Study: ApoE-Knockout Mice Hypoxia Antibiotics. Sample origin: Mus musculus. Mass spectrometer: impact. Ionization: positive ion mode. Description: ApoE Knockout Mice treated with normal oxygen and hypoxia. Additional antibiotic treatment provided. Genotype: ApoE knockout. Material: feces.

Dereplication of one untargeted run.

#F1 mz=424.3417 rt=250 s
short:
81.0706 [C6H9+], 93.0683, 95.0855 [C7H11+], 121.0978, 149.1329 [C11H17+], 219.2127
medium:
107.0915, 109.1004 [C8H13+], 112.9988, 133.1022, 134.1078, 135.1192, 144.1016 [C7H14NO2+], 161.1339, 169.0250, 263.2383
tall:
85.0285 [C4H5O2+], 424.3413 [C25H46NO4+ precursor]
Best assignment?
[M+H]+ of CAR 18:2, C25H45NO4 (rule-based lipid annotation). Double-bond position and branching are not determined.

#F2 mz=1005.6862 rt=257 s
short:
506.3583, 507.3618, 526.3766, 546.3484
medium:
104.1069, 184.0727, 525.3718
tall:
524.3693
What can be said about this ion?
Unassigned.

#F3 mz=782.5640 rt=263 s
short:
97.1012, 124.9987, 149.1323, 164.9923 [C2H7NaO5P+], 184.1284, 265.2454, 478.3405 [C26H50NNaO3P+], 577.4651, 577.5167, 578.5173, 600.4995, 724.4053, 724.4954
medium:
146.9825 [C2H5NaO4P+], 599.5001 [C37H68NaO4+ (loss of C5H14NO4P)], 723.4948 [C39H73NaO8P+ (loss of C3H9N)], 782.5620 [C42H82NNaO8P+ precursor]
tall:
184.0728
Which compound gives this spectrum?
The ion is C42H82NNaO8P+. Likely class: Glycerophospholipids. Confidence 0.97.

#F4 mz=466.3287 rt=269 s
short:
98.9834 [H4O4P+], 124.9999, 133.0855, 142.0204, 155.0098 [C3H8O5P+], 177.1125, 239.1500, 283.1752, 296.3221, 312.2666, 313.3307, 392.2907 [C20H43NO4P+ (loss of C3H6O2)], 448.3213, 449.3274, 466.3286 [C23H49NO6P+ precursor]
medium:
295.3172, 312.3242
tall:
294.3148 [C20H40N+ (loss of C3H9O6P)]
Identity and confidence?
Ion C23H49NO6P+, likely [M+H]+ of C23H48NO6P; structure open. Likely class: Glycerophospholipids. Confidence 0.95.
Chance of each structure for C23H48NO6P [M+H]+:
0.09 CCCCCCCCC=CCCCCCCCCNCCOP(=O)(O)OCC(O)CO (in silico)
0.91 other

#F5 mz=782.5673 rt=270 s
short:
96.0874, 147.0169, 164.9987, 185.0777, 479.3122 [C24H48O7P+], 488.3177, 528.3636 [C25H55NO8P+], 578.5197, 600.5007, 724.4845, 725.5092 [C39H75NaO8P+ (loss of C3H7N)]
medium:
86.0981, 577.5154 [C35H70NaO4+], 599.5024 [C39H67O4+ (loss of C3H15NNaO4P)], 723.4877, 782.5676 [C42H82NNaO8P+ precursor]
tall:
146.9813 [C2H5NaO4P+], 184.0733
What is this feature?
The ion is C42H82NNaO8P+. Likely class: Glycerophospholipids. Confidence 0.97.

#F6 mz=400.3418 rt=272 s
short:
86.0320, 95.0864 [C7H11+], 97.1012, 109.1004, 123.1162, 129.0766, 239.2361 [C16H31O+ (loss of C7H15NO3)], 240.2407, 342.2722
medium:
144.1022 [C7H14NO2+], 341.2665
tall:
85.0287 [C4H5O2+], 400.3405 [C23H46NO4+ precursor]
Which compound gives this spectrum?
[M+H]+ of CAR 16:0, C23H45NO4 (rule-based lipid annotation).

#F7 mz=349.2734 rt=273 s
short:
81.0715, 91.0543 [C7H7+], 93.0720, 95.0827, 107.0777, 137.0946, 138.1024, 159.1187, 167.1349, 180.1447, 187.1473 [C14H19+ (loss of C8H18O3)], 262.0202, 331.2714, 349.2710 [C22H37O3+ precursor]
medium:
109.0630, 123.0795 [C8H11O+], 293.2123
tall:
179.1437 [C12H19O+ (loss of C10H18O2)]
Best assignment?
The ion is C22H37O3+. Confidence 0.93.
Chance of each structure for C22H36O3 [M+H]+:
0.15 12,15-Epoxy-13,14-dimethyleicosa-10,12,14-trienoic acid, CCCCCc1oc(C=CCCCCCCCCC(=O)O)c(C)c1C
0.04 CCCC=Cc1oc(CCCCCCCCCCC(=O)O)c(C)c1C
0.81 other

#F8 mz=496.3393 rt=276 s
short:
84.0771, 86.0948, 87.0909, 98.9861, 124.9993 [C2H6O4P+], 137.1345, 142.0802, 185.0793, 200.8618, 206.0741, 276.0610, 313.2729 [C19H37O3+ (loss of C5H14NO4P)], 356.3159 [C21H42NO3+ (loss of C3H9O4P)], 448.2293, 494.3205
medium:
104.1079, 355.3169
tall:
184.0746 [C12H10NO+]
Identity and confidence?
The ion is C24H51NO7P+. Likely class: Glycerophospholipids. Confidence 1.00.

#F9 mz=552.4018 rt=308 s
short:
86.0922, 98.9804, 105.1077, 125.0012, 163.0132, 165.0971, 186.0763, 211.1621, 249.9333, 258.1138, 259.1016, 347.1985, 526.3010, 534.3958
medium:
104.1060 [C5H14NO+], 185.0765, 552.4024 [C28H59NO7P+ precursor]
tall:
184.0737 [C5H15NO4P+]
Identity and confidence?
Fragments are those of a lysophosphatidylcholine. Mass fits LPC 20:0, C28H58NO7P, as [M+H]+.

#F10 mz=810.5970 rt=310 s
short:
86.0989, 164.9892, 467.2571, 603.5345 [C39H71O4+], 605.5521, 606.5540, 625.5134, 626.5181, 628.5363, 749.5083, 752.5215 [C40H76NNaO8P+ (loss of C4H10)], 753.5278
medium:
627.5258, 751.5248 [C41H77NaO8P+ (loss of C3H9N)], 808.5897, 810.5938 [C44H86NNaO8P+ precursor]
tall:
146.9815 [C2H5NaO4P+], 184.0727
Annotation?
The ion is C44H86NNaO8P+. Likely class: Glycerophospholipids. Confidence 0.95.

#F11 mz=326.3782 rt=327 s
short:
184.2068, 187.2245
medium:
186.2216 [C12H28N+ (loss of C10H20)]
tall:
326.3778 [C22H48N+ precursor]
Annotation?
Didecyl-dimethylammonium, CCCCCCCCCC[N+](C)(C)CCCCCCCCCC or a close isomer (C22H48N, [M]+). Likely class: Organonitrogen compounds. Confidence 0.95.
Chance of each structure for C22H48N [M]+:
0.48 Didecyl-dimethylammonium, CCCCCCCCCC[N+](C)(C)CCCCCCCCCC
0.52 other

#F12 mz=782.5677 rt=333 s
short:
86.0952, 95.0839, 125.0004, 164.9938, 184.1055, 185.0769, 467.2486, 578.5199, 600.5029, 601.5093, 724.4955, 725.5021
medium:
146.9820 [C2H5NaO4P+], 577.5167, 599.5002 [C37H68NaO4+ (loss of C5H14NO4P)], 723.4924 [C39H73NaO8P+ (loss of C3H9N)], 782.5681 [C42H82NNaO8P+ precursor]
tall:
184.0733
What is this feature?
The ion is C42H82NNaO8P+. Likely class: Glycerophospholipids. Confidence 0.97.

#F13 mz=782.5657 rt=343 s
short:
86.0958 [C5H12N+], 125.0008, 147.9847, 467.2516 [C23H41NaO6P+], 478.3269, 579.5261, 601.5124, 725.5037
medium:
164.9931, 577.5181 [C37H69O4+], 578.5219, 599.5005, 600.5048, 723.4926 [C39H73NaO8P+ (loss of C3H9N)], 724.4967, 782.5660 [C42H82NNaO8P+ precursor]
tall:
146.9821 [C2H5NaO4P+], 184.0736
Identity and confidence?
Ion C42H82NNaO8P+, likely [M+Na]+ of C42H82NO8P; structure open. Likely class: Glycerophospholipids. Confidence 0.96.

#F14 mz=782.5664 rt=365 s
short:
86.0965 [C5H12N+], 124.9998, 135.1145, 164.9917 [C2H7NaO5P+], 239.2356, 467.2527, 578.5198, 579.5321, 601.5140, 724.4944, 725.5055
medium:
577.5187 [C37H69O4+], 599.4977, 600.5057, 723.4915 [C39H73NaO8P+ (loss of C3H9N)], 782.5632 [C42H82NNaO8P+ precursor]
tall:
146.9817 [C2H5NaO4P+], 184.0735
What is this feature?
The ion is C42H82NNaO8P+. Likely class: Glycerophospholipids. Confidence 1.00.

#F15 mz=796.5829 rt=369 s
short:
164.9884, 186.0818, 433.2425, 590.5239, 592.5447 [C41H70NO+], 594.5453 [C37H72NO4+], 611.4974, 612.5677, 735.5247, 736.5700, 738.5405 [C42H77NO7P+ (loss of C3H6O)], 782.5648, 794.5484
medium:
146.9839 [C4H4O4P+], 591.5447, 613.5143, 796.5877 [C45H83NO8P+ precursor]
tall:
184.0736 [C5H15NO4P+]
Best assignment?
Best ion formula, uncertain: C45H83NO8P+.

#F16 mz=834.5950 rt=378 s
short:
264.2494, 649.5197 [C43H69O4+ (loss of C3H17NNaO4P)]
medium:
89.0645, 146.9809 [C2H5NaO4P+], 185.0715, 528.3192, 629.5526 [C44H71NO+•], 651.4713 [C36H69NaO6P+ (loss of C10H17NO2)], 651.5313, 652.6102, 653.5439, 654.6331, 775.5278, 776.5399, 777.5364, 778.5443, 834.6027 [C46H86NNaO8P+ precursor]
tall:
184.0736
What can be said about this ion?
The ion is C46H86NNaO8P+. Likely class: Glycerophospholipids. Another ion of the same compound would help confirm this. Confidence 0.92.

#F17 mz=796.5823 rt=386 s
short:
98.9861, 124.9980, 192.0065, 578.5480, 589.5203 [C38H69O4+], 599.5009 [C39H67O4+ (loss of C6H16NO4P)], 611.4954, 612.5469 [C37H75NO3P+ (loss of C8H8O5)], 613.5138, 613.5660 [C38H78O3P+ (loss of C7H5NO5)], 615.5588, 736.5307, 738.5109, 739.5425, 782.5634
medium:
146.9800, 185.0767
tall:
184.0737 [C5H15NO4P+]
Best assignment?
Best ion formula, uncertain: C45H83NO8P+.

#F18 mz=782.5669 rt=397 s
short:
86.0971, 124.9988, 185.0771, 577.5179, 578.5271, 600.5071 [C33H72NNaO4P+ (loss of C9H10O4)], 723.4909 [C39H73NaO8P+ (loss of C3H9N)], 724.4911, 725.4977, 782.5652 [C42H82NNaO8P+ precursor]
medium:
146.9817 [C2H5NaO4P+], 599.4987 [C37H68NaO4+ (loss of C5H14NO4P)]
tall:
184.0733
Annotation?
The ion is C42H82NNaO8P+. Likely class: Glycerophospholipids. Confidence 0.97.

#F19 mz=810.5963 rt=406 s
short:
86.0973, 109.1007 [C8H13+], 124.9970, 164.9918, 247.2427, 603.5388, 626.5235, 628.5372, 752.5284, 808.5763
medium:
605.5500 [C39H73O4+], 625.5190 [C41H69O4+ (loss of C5H16NO4P)], 627.5297, 749.5001, 751.5231, 810.5977 [C46H85NO8P+ precursor]
tall:
146.9819, 184.0737 [C5H15NO4P+]
What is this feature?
Ion C46H85NO8P+, likely [M+H]+ of C46H84NO8P; structure open. Likely class: Glycerophospholipids. Confidence 0.94.

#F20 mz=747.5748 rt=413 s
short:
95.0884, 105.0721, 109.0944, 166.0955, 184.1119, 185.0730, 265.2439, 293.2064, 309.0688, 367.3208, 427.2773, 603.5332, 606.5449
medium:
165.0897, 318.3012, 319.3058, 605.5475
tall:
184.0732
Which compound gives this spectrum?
No annotation.

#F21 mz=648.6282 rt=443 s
short:
95.0865, 117.0920, 201.1272 [C14H17O+], 202.1194, 221.2190, 250.2497, 252.2690 [C17H34N+], 280.3053, 284.2819, 392.2519, 402.2536, 645.5920
medium:
97.1050, 265.2778, 266.2697, 282.2808, 630.6212
tall:
264.2675 [C18H34N+]
Best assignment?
Ion C42H82NO3+, likely [M+H]+ of C42H81NO3; structure open. Likely class: Sphingolipids. Confidence 1.00.

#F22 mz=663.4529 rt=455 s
short:
327.0766 [C18H16O4P+], 384.1448, 440.2063, 441.2171, 495.1748, 497.2683, 551.2445, 553.3452, 609.4036
medium:
383.1410 [C22H24O4P+], 439.2022 [C26H32O4P+], 496.2684, 551.3282 [C34H48O4P+ (loss of C8H16)], 552.3336, 607.3881 [C38H56O4P+ (loss of C4H8)], 608.3909, 663.4577 [C42H64O4P+ precursor]
tall:
495.2658 [C30H40O4P+ (loss of C12H24)]
What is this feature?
Level 2: Tris(2,4-di-tert-butylphenyl)phosphate | C42H63O4P | [M+H]+ | c1cc(OP(=O)(Oc2ccc(C(C)(C)C)cc2C(C)(C)C)Oc2ccc(C(C)(C)C)cc2C(C)(C)C)c(C(C)(C)C)cc1C(C)(C)C. Belongs to Organic phosphoric acids and derivatives.

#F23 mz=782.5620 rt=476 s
short:
86.0976, 101.0693, 121.1064, 165.0894 [C8H14NaO2+], 185.0734, 468.2870, 578.5214, 579.5306 [C35H72NaO4+], 601.5095, 724.4954, 725.4955
medium:
146.9824 [C2H5NaO4P+], 577.5178, 599.4999 [C37H68NaO4+ (loss of C5H14NO4P)], 600.5040, 723.4978, 782.5685 [C42H82NNaO8P+ precursor]
tall:
184.0738
Best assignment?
The ion is C42H82NNaO8P+. Likely class: Glycerophospholipids. Confidence 0.97.

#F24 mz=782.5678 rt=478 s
short:
86.0980, 125.0003, 164.9929, 165.0917, 185.0757, 526.3323, 578.5251, 579.5381, 724.4923, 725.4939, 754.6995
medium:
146.9817 [C2H5NaO4P+], 577.5205, 599.5017, 600.5048, 723.4915 [C39H73NaO8P+ (loss of C3H9N)], 782.5623 [C42H82NNaO8P+ precursor]
tall:
184.0731
Identity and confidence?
The ion is C42H82NNaO8P+. Likely class: Glycerophospholipids. Confidence 0.97.

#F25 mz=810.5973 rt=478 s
short:
207.9983 [C3H8NNaO6P+], 606.5529, 626.5144, 752.5245
medium:
164.9918 [C2H7NaO5P+], 603.5358 [C39H71O4+], 604.5375, 605.5479, 625.5093, 627.5307 [C39H72NaO4+ (loss of C5H14NO4P)], 628.5329, 749.5122, 750.5138, 751.5196, 808.5825, 810.5947 [C44H86NNaO8P+ precursor]
tall:
146.9823 [C2H5NaO4P+], 184.0735
Identity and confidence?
The ion is C44H86NNaO8P+. Likely class: Glycerophospholipids. Confidence 0.95.
